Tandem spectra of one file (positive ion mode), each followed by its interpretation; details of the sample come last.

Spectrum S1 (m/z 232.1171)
41.037 3
43.017 12
56.049 10 (C3H6N+)
67.054 6
84.043 2 (C4H6NO+)
85.065 5 (C5H9O+)
87.044 9 (C4H7O2+)
95.049 5
102.054 54 (C4H8NO2+)
113.059 95 (C6H9O2+)
120.065 100 (C4H10NO3+)
167.069 4
209.979 3
211.003 2
232.119 6 (C10H18NO5+ (precursor))
Call: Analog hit: Thr-C5:0 | CCCCC(=O)NC(C(=O)O)C(C)O | [M+H]+ | delta +27.9949 | +CO. 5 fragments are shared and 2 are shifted. That gives C10H17NO5 ([M+H]+). Treat the relationship as a lead only. Elutes at 0.8 min.

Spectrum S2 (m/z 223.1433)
43.017 3 (C2H3O+)
82.065 6 (C5H8N+)
86.098 1
87.044 5 (C4H7O2+)
94.064 17 (C6H8N+)
96.080 6 (C6H10N+)
98.059 1
116.070 24 (C5H10NO2+)
120.080 33 (C8H10N+)
122.096 21 (C8H12N+)
124.074 5 (C7H10NO+)
136.078 2
137.108 1
142.085 14 (C7H12NO2+)
150.092 8 (C9H12NO+)
163.121 1
176.950 1
178.082 3
180.101 40 (C10H14NO2+)
192.941 4
205.134 5 (C12H17N2O+)
206.118 13 (C12H16NO2+)
223.143 100 (C12H19N2O2+ (precursor))
Call: Ion formula C12H19N2O2+; adduct and structure open. Elutes at 0.8 min.

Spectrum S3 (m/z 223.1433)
41.038 16 (C3H5+)
42.034 5 (C2H4N+)
43.017 2
45.033 10 (C2H5O+)
51.023 14 (C4H3+)
53.039 5 (C4H5+)
65.038 2
67.054 15 (C5H7+)
68.049 8 (C4H6N+)
70.065 4 (C4H8N+)
72.935 3
77.037 9 (C6H5+)
78.033 28 (C5H4N+)
80.048 3
81.034 3
81.069 11 (C6H9+)
82.065 8 (C5H8N+)
87.043 3
94.065 100 (C6H8N+)
96.044 5 (C5H6NO+)
96.080 11 (C6H10N+)
103.053 6 (C8H7+)
105.998 4
107.072 10
120.080 13 (C8H10N+)
122.096 6 (C8H12N+)
122.968 5
145.990 4
Call: Ion formula C12H19N2O2+; adduct and structure open. Elutes at 0.8 min.

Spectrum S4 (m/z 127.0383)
40.970 1
42.034 1
42.048 1
43.017 15 (C2H3O+)
53.038 15 (C4H5+)
55.017 8 (C3H3O+)
55.934 6
56.049 2
56.964 3
57.935 5
71.013 5 (C3H3O2+)
81.032 6 (C5H5O+)
109.027 13 (C6H5O2+)
125.034 1
127.038 100
Call: Ion formula C6H7O3+; adduct and structure open. Likely class: Pyrans. Elutes at 0.8 min.

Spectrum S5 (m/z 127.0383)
40.986 9
41.003 4
41.037 13 (C3H5+)
43.017 100 (C2H3O+)
50.016 6
53.037 45 (C4H5+)
55.934 24
56.963 27
62.014 16
62.981 24
70.943 12
70.976 2
71.011 25 (C3H3O2+)
87.906 4
127.041 7
Call: Ion formula C6H7O3+; adduct and structure open. Elutes at 0.8 min.

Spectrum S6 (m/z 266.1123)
84.044 1
110.057 1
112.086 1
124.036 1
153.018 2 (C7H5O4+)
162.054 2 (C9H8NO2+)
190.095 5
196.072 1
202.096 12 (C11H12N3O+)
204.050 2
220.042 1
220.108 15 (C11H14N3O2+)
224.949 1
230.118 1
236.101 12 (C11H14N3O3+)
238.118 2
248.103 44 (C12H14N3O3+)
266.112 100 (C12H16N3O4+ (precursor))
Call: Ion C12H16N3O4+, likely [M+H]+ of C12H15N3O4; structure open. Elutes at 0.8 min.

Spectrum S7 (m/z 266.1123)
78.034 3
80.049 13 (C5H6N+)
103.052 3
106.030 7 (C6H4NO+)
127.037 3
135.055 8 (C7H7N2O+)
141.066 9 (C6H9N2O2+)
150.063 3
150.089 4
152.068 4 (C3H10N3O4+)
164.072 5 (C9H10NO2+)
174.102 6 (C10H12N3+)
175.087 5 (C10H11N2O+)
176.080 5 (C9H10N3O+)
177.051 3
178.050 3
190.097 8 (C10H12N3O+)
192.111 11 (C10H14N3O+)
196.069 3
202.097 100 (C11H12N3O+)
206.076 5
220.107 62 (C11H14N3O2+)
220.138 3
222.088 9 (C10H12N3O3+)
236.101 12 (C11H14N3O3+)
238.116 3
248.102 41 (C12H14N3O3+)
266.112 10 (C12H16N3O4+ (precursor))
Call: Ion C12H16N3O4+, likely [M+H]+ of C12H15N3O4; structure open. Likely class: Carboxylic acids and derivatives. Elutes at 0.8 min.

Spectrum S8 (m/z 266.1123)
76.040 2 (C2H6NO2+)
80.048 3 (C5H6N+)
98.058 2 (C5H8NO+)
100.039 1 (C4H6NO2+)
110.097 1
111.046 4
114.053 2 (C5H8NO2+)
141.962 1
144.980 3
175.083 2
180.006 1
184.960 2
186.090 2
190.097 4 (C10H12N3O+)
192.074 2
202.097 14 (C11H12N3O+)
204.111 3 (C11H14N3O+)
220.106 8 (C11H14N3O2+)
222.104 2
229.871 3
234.114 2
236.101 10 (C11H14N3O3+)
245.106 3
248.104 27 (C12H14N3O3+)
249.040 1
249.105 1
262.101 1
266.113 100 (C12H16N3O4+ (precursor))
Call: Ion C12H16N3O4+, likely [M+H]+ of C12H15N3O4; structure open. Elutes at 0.8 min.

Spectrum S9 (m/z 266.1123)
70.064 12 (C4H8N+)
80.050 10 (C5H6N+)
85.028 16 (C4H5O2+)
95.059 10 (C5H7N2+)
96.046 4 (C5H6NO+)
106.029 5 (C6H4NO+)
107.059 8 (C6H7N2+)
147.064 4
153.908 5
158.091 5 (C6H12N3O2+)
163.121 6 (C10H15N2+)
166.092 7
177.088 6 (C6H13N2O4+)
180.991 6
183.918 7
190.096 23 (C10H12N3O+)
191.057 6
192.112 5 (C10H14N3O+)
196.069 5 (C8H10N3O3+)
202.096 100 (C11H12N3O+)
204.103 4
206.081 7 (C11H12NO3+)
218.079 10
220.107 26 (C11H14N3O2+)
222.083 6
239.994 4
248.102 43 (C12H14N3O3+)
266.114 14 (C12H16N3O4+ (precursor))
Call: Ion C12H16N3O4+, likely [M+H]+ of C12H15N3O4; structure open. Likely class: Carboxylic acids and derivatives. Elutes at 0.8 min.

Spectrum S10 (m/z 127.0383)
41.039 7 (C3H5+)
43.017 23 (C2H3O+)
51.023 3
53.038 63 (C4H5+)
55.018 4 (C3H3O+)
55.933 9
56.963 8
57.933 7
67.018 3 (C4H3O+)
76.995 3
81.031 11 (C5H5O+)
109.027 16 (C6H5O2+)
127.038 100 (C6H7O3+ (precursor))
Call: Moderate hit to Maltol, c1(O)c(C)occc1=O; C6H6O3 as [M+H]+. The formula is firmer than the structure. Elutes at 0.9 min.

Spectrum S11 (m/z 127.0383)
43.017 36 (C2H3O+)
53.037 25 (C4H5+)
55.016 7 (C3H3O+)
55.054 6 (C4H7+)
55.933 10
56.969 1
57.934 2
62.014 4
67.017 7 (C4H3O+)
80.023 7
81.031 4
84.957 2
93.001 1
97.027 3 (C5H5O2+)
109.027 12 (C6H5O2+)
127.038 100 (C6H7O3+ (precursor))
Call: Ion formula C6H7O3+; adduct and structure open. Likely class: Pyrans. Elutes at 0.9 min.

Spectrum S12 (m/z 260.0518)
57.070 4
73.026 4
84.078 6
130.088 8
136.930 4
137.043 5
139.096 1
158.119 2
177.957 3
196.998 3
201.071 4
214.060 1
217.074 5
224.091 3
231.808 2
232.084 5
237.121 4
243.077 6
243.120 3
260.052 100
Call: No confident match or formula. Elutes at 0.9 min.

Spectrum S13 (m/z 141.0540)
41.037 30 (C3H5+)
43.017 72 (C2H3O+)
51.023 38 (C4H3+)
52.030 33
53.037 7 (C4H5+)
54.010 4
55.017 62 (C3H3O+)
55.934 6
56.025 8
57.034 3
60.956 4
62.962 12
67.054 8 (C5H7+)
68.996 3
69.033 9 (C4H5O+)
70.041 5
71.012 100 (C3H3O2+)
77.038 22 (C6H5+)
83.013 3
97.028 14 (C5H5O2+)
98.036 2
122.942 3
125.023 4
126.030 5
Call: Ion C7H9O3+, likely [M+H]+ of C7H8O3; structure open. Elutes at 0.9 min.
Possible structures for C7H8O3 [M+H]+ (probability): 0.46 Ethyl maltol, CCc1occc(=O)c1O | 0.06 2-methyl-2,3-dihydrofuro[2,3-b][1,4]dioxine, CC1COc2occc2O1 | 0.03 COc1occc(=O)c1C (in silico) | 0.45 something else

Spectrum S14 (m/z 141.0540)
42.033 3
43.017 15 (C2H3O+)
53.037 3
55.017 13 (C3H3O+)
56.942 7
56.963 2
60.986 2
67.052 7 (C5H7+)
70.040 2
71.012 11 (C3H3O2+)
71.049 2
77.038 11 (C6H5+)
83.013 2
85.064 6 (C5H9O+)
97.028 4
98.036 2
122.949 6
126.030 100
141.054 33 (C7H9O3+ (precursor))
Call: Ion C7H9O3+, likely [M+H]+ of C7H8O3; structure open. Elutes at 0.9 min.
Possible structures for C7H8O3 [M+H]+ (probability): 0.21 Ethyl maltol, CCc1occc(=O)c1O | 0.79 something else

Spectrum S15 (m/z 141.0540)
40.968 3
41.039 6 (C3H5+)
43.017 58 (C2H3O+)
45.033 14 (C2H5O+)
51.023 5 (C4H3+)
52.030 7
53.037 5 (C4H5+)
53.939 7
55.017 26 (C3H3O+)
55.054 7 (C4H7+)
56.942 6
56.963 5
66.984 6
68.996 13 (C3HO2+)
69.032 11 (C4H5O+)
71.012 100 (C3H3O2+)
72.936 11
77.037 2
80.972 3
83.010 5
97.028 5 (C5H5O2+)
122.945 11
126.030 9
Call: Ion C7H9O3+, likely [M+H]+ of C7H8O3; structure open. Elutes at 0.9 min.
Possible structures for C7H8O3 [M+H]+ (probability): 0.21 Ethyl maltol, CCc1occc(=O)c1O | 0.79 something else

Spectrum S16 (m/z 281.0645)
55.016 3
188.079 4
195.112 2
245.042 5 (C13H9O5+)
263.054 100 (C13H11O6+)
281.064 41 (C13H13O7+ (precursor))
Call: Ion C13H13O7+, likely [M+H]+ of C13H12O7; structure open. Elutes at 1.0 min.

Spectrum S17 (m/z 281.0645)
57.070 2
110.058 2
120.080 3
135.044 5 (C8H7O2+)
138.092 3
147.093 2
149.058 7 (C9H9O2+)
158.115 3
161.003 3
161.058 2
171.044 3
173.131 4
178.143 4
187.038 6 (C11H7O3+)
189.053 17 (C11H9O3+)
195.060 5
195.112 4
198.979 4
217.048 53 (C12H9O4+)
227.033 5 (C13H7O4+)
235.056 3
245.044 34 (C13H9O5+)
263.055 100 (C13H11O6+)
278.013 4
Call: Ion C13H13O7+, likely [M+H]+ of C13H12O7; structure open. Elutes at 1.0 min.

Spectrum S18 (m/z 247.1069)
59.044 3
128.059 5
129.071 3
136.931 5
144.078 11
154.998 10
155.118 5
156.080 100 (C11H10N+)
160.077 18 (C10H10NO+)
166.084 8 (C9H12NO2+)
168.080 6 (C12H10N+)
170.060 7 (C11H8NO+)
173.106 5 (C11H13N2+)
174.092 28 (C11H12NO+)
183.084 4
184.073 17
188.070 17 (C11H10NO2+)
201.100 7 (C12H13N2O+)
202.082 12
229.096 18 (C13H13N2O2+)
229.872 12
230.081 63 (C13H12NO3+)
232.073 5
247.107 52 (C13H15N2O3+ (precursor))
Call: Ion C13H15N2O3+, likely [M+H]+ of C13H14N2O3; structure open. Elutes at 1.0 min.
Possible structures for C13H14N2O3 [M+H]+ (probability): 0.43 O=C(O)C1Cc2c([nH]c3ccccc23)C(CO)N1 | 0.04 2-amino-5-(1H-indol-3-yl)-4-oxopentanoic acid, NC(CC(=O)Cc1c[nH]c2ccccc12)C(=O)O | 0.53 something else

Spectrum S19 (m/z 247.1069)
74.022 9 (C2H4NO2+)
77.013 6 (C4HN2+)
92.047 4
105.996 4
107.051 2
115.055 7 (C9H7+)
117.058 7
117.905 5
127.052 15 (C10H7+)
128.060 44
129.070 100 (C10H9+)
130.066 24 (C9H8N+)
132.078 7
134.021 6
142.065 3
143.072 34
144.080 27 (C10H10N+)
147.899 8
154.064 10 (C11H8N+)
155.073 24
156.080 67 (C11H10N+)
157.074 11 (C10H9N2+)
160.107 11
161.110 7
170.058 14 (C11H8NO+)
Call: Ion C13H15N2O3+, likely [M+H]+ of C13H14N2O3; structure open. Elutes at 1.0 min.
Possible structures for C13H14N2O3 [M+H]+ (probability): 0.44 O=C(O)C1Cc2c([nH]c3ccccc23)C(CO)N1 | 0.10 3-(3-acetylindol-3-yl)-2-aminopropanoic acid, CC(=O)C1(CC(N)C(=O)O)C=Nc2ccccc21 | 0.03 3-[amino(1H-indol-3-yl)methyl]oxetane-3-carboxylic acid, NC(c1c[nH]c2ccccc12)C1(C(=O)O)COC1 | 0.03 2-amino-2-[3-(1H-indol-3-yl)oxetan-3-yl]acetic acid, NC(C(=O)O)C1(c2c[nH]c3ccccc23)COC1 | 0.03 3-amino-5-(hydroxymethyl)-4-(1H-indol-3-yl)oxolan-2-one, NC1C(=O)OC(CO)C1c1c[nH]c2ccccc12 | 0.37 something else

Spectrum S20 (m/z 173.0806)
43.018 12 (C2H3O+)
55.934 19
57.033 3
71.049 5 (C4H7O+)
78.985 3
79.053 5 (C6H7+)
81.069 13 (C6H9+)
85.064 100 (C5H9O+)
85.945 3
88.014 17
95.049 8 (C6H7O+)
96.961 85
99.045 5 (C5H7O2+)
101.939 53
103.955 6
109.065 49 (C7H9O+)
113.059 16 (C6H9O2+)
113.940 3
113.963 9
114.970 7
124.955 4
126.970 9
127.075 91 (C7H11O2+)
131.949 5
132.003 43
137.060 8 (C8H9O2+)
144.079 5
155.070 56 (C8H11O3+)
Call: Ion C8H13O4+, likely [M+H]+ of C8H12O4; structure open. Elutes at 1.0 min.

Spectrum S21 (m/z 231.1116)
74.022 26 (C2H4NO2+)
79.055 6
83.001 3
83.060 12
86.095 16
102.054 5 (C4H8NO2+)
103.054 39
115.051 12 (C4H7N2O2+)
117.058 7
130.066 12 (C9H8N+)
143.072 14
143.085 5
144.081 7 (C10H10N+)
145.076 5
146.057 15
154.065 10 (C11H8N+)
155.075 4
156.079 9 (C11H10N+)
156.888 9
158.096 100 (C11H12N+)
159.090 4 (C10H11N2+)
168.081 44 (C12H10N+)
169.086 5
172.074 12 (C11H10NO+)
188.071 10 (C11H10NO2+)
196.075 11 (C13H10NO+)
214.086 9 (C13H12NO2+)
231.113 22 (C13H15N2O2+ (precursor))
Call: Formula C13H14N2O2, ion [M+H]+. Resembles Tetrahydroharman-3-carboxylic acid (c1cccc2[nH]c3c(c12)CC(C(=O)O)NC3C) but not peak for peak; possibly an isomer. Class: Alkaloids and derivatives > Harmala alkaloids. Elutes at 1.1 min.

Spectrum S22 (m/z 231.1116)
46.029 3
57.034 3
68.003 6
77.038 6 (C6H5+)
79.043 3
79.053 6
81.056 3
81.069 7
82.064 2
83.060 7
91.055 4 (C7H7+)
93.056 3
103.055 8 (C8H7+)
117.066 3
118.064 9 (C8H8N+)
130.065 15 (C9H8N+)
143.072 100
154.065 10 (C11H8N+)
158.095 12 (C11H12N+)
167.069 5
168.080 9 (C12H10N+)
Call: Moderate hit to Tetrahydroharman-3-carboxylic acid, c12ccccc1c1c([nH]2)C(C)NC(C(=O)O)C1; C13H14N2O2 as [M+H]+. The formula is firmer than the structure. (Alkaloids and derivatives / Harmala alkaloids). Elutes at 1.1 min.

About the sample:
Source: Penicillium atrosanguineum
Mass spectrometer: 6545 Q-TOF LC/MS
Extract: methanol 1:1
Genotype: wild type
Medium: MEA-OX
Strain: 34669
Time: 11 days
Dataset: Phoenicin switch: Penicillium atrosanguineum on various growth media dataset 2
Tags: Penicillium, phoenicin
